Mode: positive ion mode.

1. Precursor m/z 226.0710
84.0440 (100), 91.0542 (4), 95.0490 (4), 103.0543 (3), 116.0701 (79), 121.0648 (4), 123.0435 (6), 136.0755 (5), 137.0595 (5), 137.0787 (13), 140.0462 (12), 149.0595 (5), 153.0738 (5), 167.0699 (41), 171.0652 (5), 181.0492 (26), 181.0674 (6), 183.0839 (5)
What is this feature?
Ion formula probably C10H12NO5+. (p = 0.70). RT = 122 s.
Peak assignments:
  m/z 181.0492 C9H9O4+ (CH3NO lost)
  m/z 171.0652 C8H11O4+ (C2HNO lost)
  m/z 167.0699 C9H11O3+ (CHNO2 lost)
  m/z 149.0595 C9H9O2+ (CH3NO3 lost)
  m/z 140.0462 C7H8O3+•
  m/z 137.0595 C8H9O2+ (C2H3NO3 lost)
  m/z 136.0755 C8H10NO+ (C2H2O4 lost)
  m/z 123.0435 C7H7O2+ (C3H5NO3 lost)
  m/z 84.0440 C4H6NO+ (C6H6O4 lost)

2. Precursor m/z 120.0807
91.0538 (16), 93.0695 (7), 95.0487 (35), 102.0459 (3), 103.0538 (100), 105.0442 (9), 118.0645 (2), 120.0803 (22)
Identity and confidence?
Composition C8H10N+; not identified further. (p = 1.00). RT = 123 s.
Peak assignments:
  m/z 120.0803 precursor
  m/z 103.0538 C8H7+ (NH3 lost)
  m/z 93.0695 C7H9+ (HCN lost)
  m/z 91.0538 C7H7+ (CH3N lost)

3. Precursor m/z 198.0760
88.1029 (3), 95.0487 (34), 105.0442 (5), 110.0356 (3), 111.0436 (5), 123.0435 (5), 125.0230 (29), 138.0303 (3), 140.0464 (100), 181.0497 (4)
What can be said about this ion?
Composition C9H12NO4+; not identified further. (p = 1.00). RT = 130 s.
Peak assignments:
  m/z 181.0497 C9H9O4+ (NH3 lost)
  m/z 140.0464 C7H8O3+•
  m/z 125.0230 C6H5O3+ (C3H7NO lost)
  m/z 123.0435 C7H7O2+ (C2H5NO2 lost)
  m/z 111.0436 C6H7O2+ (C3H5NO2 lost)
  m/z 95.0487 C6H7O+ (C3H5NO3 lost)

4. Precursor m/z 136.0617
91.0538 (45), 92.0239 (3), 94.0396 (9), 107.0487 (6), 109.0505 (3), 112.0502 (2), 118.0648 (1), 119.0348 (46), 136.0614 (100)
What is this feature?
Composition C5H6N5+; not identified further. (p = 1.00). RT = 161 s.
Peak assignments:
  m/z 136.0614 precursor
  m/z 119.0348 C5H3N4+ (NH3 lost)
  m/z 109.0505 C4H5N4+ (HCN lost)
  m/z 94.0396 C4H4N3+ (CH2N2 lost)
  m/z 92.0239 C4H2N3+ (CH4N2 lost)

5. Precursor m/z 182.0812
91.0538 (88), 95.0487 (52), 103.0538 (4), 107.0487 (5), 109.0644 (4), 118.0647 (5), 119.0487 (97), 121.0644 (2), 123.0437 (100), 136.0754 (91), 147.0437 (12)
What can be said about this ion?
[M+H]+, C9H11NO3, NC(Cc1ccc(O)cc1)C(=O)O, Tyrosine [level 2]. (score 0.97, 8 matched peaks). RT = 161 s.
Peak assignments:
  m/z 147.0437 C9H7O2+ (H2O + NH3 lost)
  m/z 136.0754 C8H10NO+ tyrosine immonium
  m/z 123.0437 C7H7O2+ (C2H5NO lost)
  m/z 119.0487 C8H7O+ (CH5NO2 lost)
  m/z 118.0647 C8H8N+ (CH2O2 + H2O lost)
  m/z 103.0538 C8H7+ (CH5NO3 lost)
  m/z 95.0487 C6H7O+ (piece *c1ccc(O)cc1)
  m/z 91.0538 C7H7+ benzyl/tropylium

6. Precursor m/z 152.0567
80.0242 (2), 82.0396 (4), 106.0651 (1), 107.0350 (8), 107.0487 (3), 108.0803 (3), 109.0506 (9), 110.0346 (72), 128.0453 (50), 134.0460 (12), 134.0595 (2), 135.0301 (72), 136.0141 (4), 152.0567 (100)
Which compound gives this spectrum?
[M+H]+ of guanine (C5H5N5O); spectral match. N=c1nc(O)c2nc[nH]c2[nH]1. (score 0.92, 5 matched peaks). RT = 161 s.
Peak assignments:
  m/z 152.0567 precursor
  m/z 135.0301 C5H3N4O+ (NH3 lost)
  m/z 134.0460 C5H4N5+ (H2O lost)
  m/z 110.0346 C4H4N3O+ (CH2N2 lost)
  m/z 109.0506 C4H5N4+ (HNCO lost)

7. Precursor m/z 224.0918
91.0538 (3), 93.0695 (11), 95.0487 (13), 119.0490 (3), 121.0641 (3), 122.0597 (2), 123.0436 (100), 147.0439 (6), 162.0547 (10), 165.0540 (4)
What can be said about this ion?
Composition C11H14NO4+; not identified further. (p = 1.00). RT = 162 s.
Peak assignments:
  m/z 162.0547 C9H8NO2+ (C2H6O2 lost)
  m/z 147.0439 C9H7O2+ (C2H7NO2 lost)
  m/z 123.0436 C7H7O2+ (C4H7NO2 lost)
  m/z 95.0487 C6H7O+ (C5H7NO3 lost)
  m/z 93.0695 C7H9+ (C4H5NO4 lost)

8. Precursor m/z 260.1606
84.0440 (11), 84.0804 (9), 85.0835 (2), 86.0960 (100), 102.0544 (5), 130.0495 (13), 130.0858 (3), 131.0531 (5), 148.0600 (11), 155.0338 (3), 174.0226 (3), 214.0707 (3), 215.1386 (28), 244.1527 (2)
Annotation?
Likely formula C11H21N3O4 ([M+H]+, ion C11H22N3O4+). Likely class: Carboxylic acids and derivatives. (p = 0.94). RT = 163 s.
Peak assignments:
  m/z 215.1386 C10H19N2O3+ (CH3NO lost)
  m/z 148.0600 C5H10NO4+ (C6H12N2 lost)
  m/z 130.0495 C5H8NO3+ (C6H14N2O lost)
  m/z 102.0544 C4H8NO2+ (C7H14N2O2 lost)
  m/z 86.0960 C5H12N+ (C6H10N2O4 lost)
  m/z 84.0804 C5H10N+ (C6H12N2O4 lost)
  m/z 84.0440 C4H6NO+ (C7H16N2O3 lost)
Ranked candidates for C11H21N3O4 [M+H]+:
  0.13 leucyl-glutamine, CC(C)CC(N)C(=O)NC(CCC(N)=O)C(=O)O
  0.04 Isoleucyl-Gamma-glutamate, CCC(C)C(N)C(=O)NC(=O)CCC(N)C(=O)O
  0.03 Leucyl-Gamma-glutamate, CC(C)CC(N)C(=O)NC(=O)CCC(N)C(=O)O
  0.80 something else

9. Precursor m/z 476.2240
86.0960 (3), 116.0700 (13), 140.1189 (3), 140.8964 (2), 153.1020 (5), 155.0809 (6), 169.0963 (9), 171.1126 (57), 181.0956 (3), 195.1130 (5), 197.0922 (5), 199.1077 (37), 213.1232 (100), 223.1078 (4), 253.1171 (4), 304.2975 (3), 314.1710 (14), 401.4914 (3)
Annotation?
Likely formula C20H33N3O10 ([M+H]+, ion C20H34N3O10+). (p = 0.99). RT = 163 s.
Peak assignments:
  m/z 314.1710 C14H24N3O5+ (C6H10O5 lost)
  m/z 213.1232 C10H17N2O3+
  m/z 199.1077 C9H15N2O3+
  m/z 197.0922 C9H13N2O3+
  m/z 195.1130 C10H15N2O2+
  m/z 171.1126 C8H15N2O2+
  m/z 169.0963 C8H13N2O2+
  m/z 155.0809 C7H11N2O2+
  m/z 153.1020 C8H13N2O+
  m/z 116.0700 C5H10NO2+
Ranked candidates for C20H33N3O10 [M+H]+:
  0.16 CC(OC1OC(CO)C(O)C(O)C1O)C(N)C(=O)N1CCCC1C(=O)N1CCCC1C(=O)O (in silico)
  0.84 something else

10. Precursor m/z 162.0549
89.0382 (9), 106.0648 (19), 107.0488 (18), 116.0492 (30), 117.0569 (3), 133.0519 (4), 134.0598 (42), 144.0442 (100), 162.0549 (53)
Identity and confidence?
Composition C9H8NO2+; not identified further. (p = 1.00). RT = 164 s.
Peak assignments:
  m/z 162.0549 precursor
  m/z 144.0442 C9H6NO+ (H2O lost)
  m/z 134.0598 C8H8NO+ (CO lost)
  m/z 116.0492 C8H6N+ (CH2O2 lost)
  m/z 107.0488 C7H7O+ (C2HNO lost)
  m/z 106.0648 C7H8N+ (C2O2 lost)
  m/z 89.0382 C7H5+ (C2H3NO2 lost)

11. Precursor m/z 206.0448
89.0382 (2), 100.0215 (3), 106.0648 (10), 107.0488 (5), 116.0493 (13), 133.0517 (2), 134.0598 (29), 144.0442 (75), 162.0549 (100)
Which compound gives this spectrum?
Likely formula C10H7NO4 ([M+H]+, ion C10H8NO4+). (p = 0.98). RT = 165 s.
Peak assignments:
  m/z 162.0549 C9H8NO2+ (CO2 lost)
  m/z 144.0442 C9H6NO+ (CH2O3 lost)
  m/z 134.0598 C8H8NO+ (C2O3 lost)
  m/z 116.0493 C8H6N+ (C2H2O4 lost)
  m/z 107.0488 C7H7O+ (C3HNO3 lost)
  m/z 106.0648 C7H8N+ (C3O4 lost)

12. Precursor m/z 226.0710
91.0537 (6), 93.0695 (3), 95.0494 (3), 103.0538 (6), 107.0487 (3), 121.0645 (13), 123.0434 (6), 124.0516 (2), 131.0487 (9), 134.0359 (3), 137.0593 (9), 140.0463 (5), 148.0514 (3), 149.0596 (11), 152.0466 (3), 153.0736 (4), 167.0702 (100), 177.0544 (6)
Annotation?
Ion formula probably C10H12NO5+. (p = 0.80). RT = 167 s.
Peak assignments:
  m/z 167.0702 C9H11O3+ (CHNO2 lost)
  m/z 149.0596 C9H9O2+ (CH3NO3 lost)
  m/z 137.0593 C8H9O2+ (C2H3NO3 lost)
  m/z 131.0487 C9H7O+ (CH5NO4 lost)
  m/z 123.0434 C7H7O2+ (C3H5NO3 lost)
  m/z 121.0645 C8H9O+ (C2H3NO4 lost)
  m/z 103.0538 C8H7+ (C2H5NO5 lost)
  m/z 91.0537 C7H7+ (C3H5NO5 lost)

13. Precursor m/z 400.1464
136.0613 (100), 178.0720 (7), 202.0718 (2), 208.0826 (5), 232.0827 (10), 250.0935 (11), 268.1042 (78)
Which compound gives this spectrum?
Likely formula C15H21N5O8 ([M+H]+, ion C15H22N5O8+). (p = 0.99). RT = 169 s.
Peak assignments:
  m/z 250.0935 C10H12N5O3+ (C5H10O5 lost)
  m/z 232.0827 C10H10N5O2+ (C5H12O6 lost)
  m/z 208.0826 C8H10N5O2+ (C7H12O6 lost)
  m/z 178.0720 C7H8N5O+
  m/z 136.0613 C5H6N5+
Ranked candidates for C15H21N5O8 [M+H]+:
  0.15 OCC1OC(Nc2ncnc3c2ncn3C2OC(CO)C(O)C2O)C(O)C1O
  0.04 Nc1ncnc2c1ncn2C1OC(COC2OC(CO)C(O)C2O)C(O)C1O
  0.81 something else

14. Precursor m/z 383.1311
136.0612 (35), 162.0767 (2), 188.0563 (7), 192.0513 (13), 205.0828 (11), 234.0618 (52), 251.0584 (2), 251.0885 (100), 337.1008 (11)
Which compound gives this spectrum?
Likely formula C14H18N6O7 ([M+H]+, ion C14H19N6O7+). (p = 0.99). RT = 170 s.
Peak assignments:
  m/z 337.1008 C13H15N5O6+•
  m/z 251.0885 C9H11N6O3+ (C5H8O4 lost)
  m/z 234.0618 C9H8N5O3+ (C5H11NO4 lost)
  m/z 205.0828 C8H9N6O+ (C6H10O6 lost)
  m/z 192.0513 C7H6N5O2+ (C7H13NO5 lost)
  m/z 188.0563 C8H6N5O+ (C6H13NO6 lost)
  m/z 136.0612 C5H6N5+
Ranked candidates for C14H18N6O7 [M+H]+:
  0.20 NC(=O)CC(Nc1ncnc2c1ncn2C1OC(CO)C(O)C1O)C(=O)O (in silico)
  0.05 NC(CC(=O)O)C(=O)Nc1ncnc2c1ncn2C1OC(CO)C(O)C1O
  0.75 something else

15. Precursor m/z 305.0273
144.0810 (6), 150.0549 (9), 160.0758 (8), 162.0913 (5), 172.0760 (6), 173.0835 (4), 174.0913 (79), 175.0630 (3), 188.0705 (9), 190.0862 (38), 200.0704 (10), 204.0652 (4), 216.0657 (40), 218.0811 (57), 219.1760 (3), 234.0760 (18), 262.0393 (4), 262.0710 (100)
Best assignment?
No confident match or formula. RT = 171 s

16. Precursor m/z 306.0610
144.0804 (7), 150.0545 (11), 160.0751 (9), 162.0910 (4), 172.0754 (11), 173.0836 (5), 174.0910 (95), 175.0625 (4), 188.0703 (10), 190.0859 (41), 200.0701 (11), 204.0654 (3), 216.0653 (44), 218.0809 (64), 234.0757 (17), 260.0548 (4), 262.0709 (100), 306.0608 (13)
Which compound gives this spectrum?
Formula only (level 4): ion C14H12NO7+; adduct uncertain. RT = 174 s.
Peak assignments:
  m/z 306.0608 precursor
  m/z 262.0709 C13H12NO5+ (CO2 lost)
  m/z 234.0757 C12H12NO4+ (C2O3 lost)
  m/z 218.0809 C12H12NO3+ (C2O4 lost)
  m/z 216.0653 C12H10NO3+ (C2H2O4 lost)
  m/z 200.0701 C12H10NO2+ (C2H2O5 lost)
  m/z 190.0859 C11H12NO2+ (C3O5 lost)
  m/z 188.0703 C11H10NO2+ (C3H2O5 lost)
  m/z 174.0910 C11H12NO+ (C3O6 lost)
  m/z 172.0754 C11H10NO+ (C3H2O6 lost)
  m/z 160.0751 C10H10NO+ (C4H2O6 lost)
  m/z 150.0545 C8H8NO2+ (C6H4O5 lost)
  m/z 144.0804 C10H10N+ (C4H2O7 lost)

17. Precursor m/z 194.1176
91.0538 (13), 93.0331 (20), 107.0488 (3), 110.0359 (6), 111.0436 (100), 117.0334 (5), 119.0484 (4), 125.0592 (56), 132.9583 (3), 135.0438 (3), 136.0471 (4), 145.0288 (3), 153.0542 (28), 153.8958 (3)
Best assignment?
Composition C11H16NO2+; not identified further. (p = 0.99). RT = 175 s.
Peak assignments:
  m/z 125.0592 C7H9O2+ (C4H7N lost)
  m/z 119.0484 C8H7O+ (C3H9NO lost)
  m/z 117.0334 C8H5O+ (C3H11NO lost)
  m/z 111.0436 C6H7O2+ (C5H9N lost)
  m/z 93.0331 C6H5O+ (C5H11NO lost)
  m/z 91.0538 C7H7+ (C4H9NO2 lost)

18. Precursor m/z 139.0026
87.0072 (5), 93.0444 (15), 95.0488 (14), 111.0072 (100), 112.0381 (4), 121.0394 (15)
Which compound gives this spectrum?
Composition C6H3O4+; not identified further. (p = 0.98). RT = 175 s.
Peak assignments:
  m/z 111.0072 C5H3O3+ (CO lost)

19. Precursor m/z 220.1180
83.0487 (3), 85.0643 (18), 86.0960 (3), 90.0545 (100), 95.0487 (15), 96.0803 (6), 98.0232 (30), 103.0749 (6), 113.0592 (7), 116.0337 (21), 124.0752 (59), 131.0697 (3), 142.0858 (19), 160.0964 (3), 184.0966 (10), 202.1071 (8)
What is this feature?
Neutral formula C9H17NO5 ([M+H]+); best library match pantothenic acid, SMILES CC(C)(CO)C(O)C(=O)NCCC(=O)O. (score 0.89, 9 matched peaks). RT = 181 s.
Peak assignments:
  m/z 202.1071 C9H16NO4+ (H2O lost)
  m/z 184.0966 C9H14NO3+ (2 H2O lost)
  m/z 142.0858 C7H12NO2+ (C2H6O3 lost)
  m/z 124.0752 C7H10NO+ (C2H8O4 lost)
  m/z 116.0337 C4H6NO3+ (piece *C(=O)NCCC(=O)O)
  m/z 98.0232 C4H4NO2+ (C5H14O3 lost)
  m/z 95.0487 C6H7O+ (C3H11NO4 lost)
  m/z 90.0545 C3H8NO2+ (C6H10O3 lost)
  m/z 85.0643 C5H9O+ (C4H9NO4 lost)

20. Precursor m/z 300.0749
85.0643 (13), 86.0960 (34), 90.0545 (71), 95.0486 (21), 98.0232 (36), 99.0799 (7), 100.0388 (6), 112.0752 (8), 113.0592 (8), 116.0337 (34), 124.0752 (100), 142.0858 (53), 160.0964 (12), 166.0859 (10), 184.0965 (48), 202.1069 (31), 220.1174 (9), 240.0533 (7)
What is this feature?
Likely formula C9H17NO8S ([M+H]+, ion C9H18NO8S+). Likely class: Carboxylic acids and derivatives. (p = 0.99). RT = 181 s.
Peak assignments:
  m/z 240.0533 C7H14NO6S+ (C2H4O2 lost)
  m/z 220.1174 C9H18NO5+ (SO3 lost)
  m/z 202.1069 C9H16NO4+ (H2O4S lost)
  m/z 160.0964 C7H14NO3+ (C2H4O5S lost)
  m/z 142.0858 C7H12NO2+ (C2H6O6S lost)
  m/z 124.0752 C7H10NO+ (C2H8O7S lost)
  m/z 116.0337 C4H6NO3+ (C5H12O5S lost)
  m/z 113.0592 C6H9O2+ (C3H9NO6S lost)
  m/z 112.0752 C6H10NO+ (C3H8O7S lost)
  m/z 100.0388 C4H6NO2+
  m/z 99.0799 C6H11O+
  m/z 98.0232 C4H4NO2+
  m/z 95.0486 C6H7O+
  m/z 90.0545 C3H8NO2+
  m/z 86.0960 C5H12N+
  m/z 85.0643 C5H9O+
Ranked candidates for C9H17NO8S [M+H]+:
  0.14 CC(C)(COS(=O)(=O)O)C(O)C(=O)NCCC(=O)O (in silico)
  0.04 CC(C)(CO)C(OS(=O)(=O)O)C(=O)NCCC(=O)O (in silico)
  0.03 CC(C)(CO)C(O)C(=O)NCCC(=O)OS(=O)(=O)O
  0.79 something else

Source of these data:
Species: Sorghum bicolor
Mass spectrometer: Orbitrap Fusion
Strain: accession PI56
Material: root
Method: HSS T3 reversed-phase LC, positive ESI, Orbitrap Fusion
Data set: Sorghum Root Metabolomics
